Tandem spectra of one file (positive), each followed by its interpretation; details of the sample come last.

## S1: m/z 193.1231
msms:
  58.0656: 18
  67.0546: 13  # C5H7+
  79.0545: 11  # C6H7+
  81.0701: 13  # C6H9+
  89.0599: 60
  91.0542: 18  # C7H7+
  91.8888: 11
  93.0701: 23  # C7H9+
  105.0700: 13  # C8H9+ (C4H8O2 lost)
  107.0859: 13  # C8H11+ (C4H6O2 lost)
  109.0651: 11  # C7H9O+ (C5H8O lost)
  117.0700: 10  # C9H9+ (C3H8O2 lost)
  119.0494: 56  # C8H7O+ (C4H10O lost)
  119.0856: 10  # C9H11+ (C3H6O2 lost)
  127.1332: 10
  128.0195: 20
  130.0172: 18
  133.0653: 10  # C9H9O+ (C3H8O lost)
  133.0866: 14
  133.1016: 63  # C10H13+ (C2H4O2 lost)
  135.0442: 47  # C8H7O2+ (C4H10 lost)
  135.1172: 100  # C10H15+ (C2H2O2 lost)
  138.0667: 11
  141.9707: 13
  142.9786: 16
  147.0809: 10  # C10H11O+ (C2H6O lost)
  147.1173: 21  # C11H15+ (CH2O2 lost)
  148.0760: 10
  148.9738: 11
  149.0600: 31  # C9H9O2+ (C3H8 lost)
  149.0965: 14  # C10H13O+ (C2H4O lost)
  154.0500: 20
  170.9736: 31
  176.1078: 10
  177.1275: 10
  193.1230: 10  # C12H17O2+ (precursor)
What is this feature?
The ion is C12H17O2+. Retention time: 154 s.

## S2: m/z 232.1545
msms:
  55.0547: 3
  62.0605: 23  # C2H8NO+
  72.0811: 12  # C4H10N+
  86.0965: 9  # C5H12N+
  97.1014: 5  # C7H13+
  107.0857: 3
  124.1125: 5  # C8H14N+
  125.0964: 9  # C8H13O+
  135.0807: 8  # C9H11O+ (C2H11NO3 lost)
  170.1179: 7  # C9H16NO2+ (C2H6O2 lost)
  195.1387: 4
  196.1338: 67  # C11H18NO2+ (2 H2O lost)
  197.1374: 7
  214.0867: 3
  214.1441: 100  # C11H20NO3+ (H2O lost)
  215.1281: 3
  215.1474: 13
Annotation?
The ion is C11H22NO4+. Retention time: 151 s.

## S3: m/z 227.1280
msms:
  100.1122: 8
  119.0858: 6  # C9H11+
  121.1015: 100  # C9H13+
  122.1048: 11
  135.1172: 4  # C10H15+ (C2H4O4 lost)
  145.1016: 4
  149.0964: 5  # C10H13O+ (C2H6O3 lost)
  163.1119: 21  # C11H15O+ (CH2O2 + H2O lost)
  164.1154: 4
  181.1226: 15  # C11H17O2+ (CH2O2 lost)
  191.1071: 22  # C12H15O2+ (2 H2O lost)
  192.1104: 4
  209.1176: 6  # C12H17O3+ (H2O lost)
  227.1279: 12  # C12H19O4+ (precursor)
Best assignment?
The ion is C12H19O4+. Retention time: 155 s.

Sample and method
Sample origin: Homo sapiens
Instrument: Q Exactive
Preparation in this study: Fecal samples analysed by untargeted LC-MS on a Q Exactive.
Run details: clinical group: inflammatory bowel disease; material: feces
Study: IBD Stool Samples Metabolomics
Tags: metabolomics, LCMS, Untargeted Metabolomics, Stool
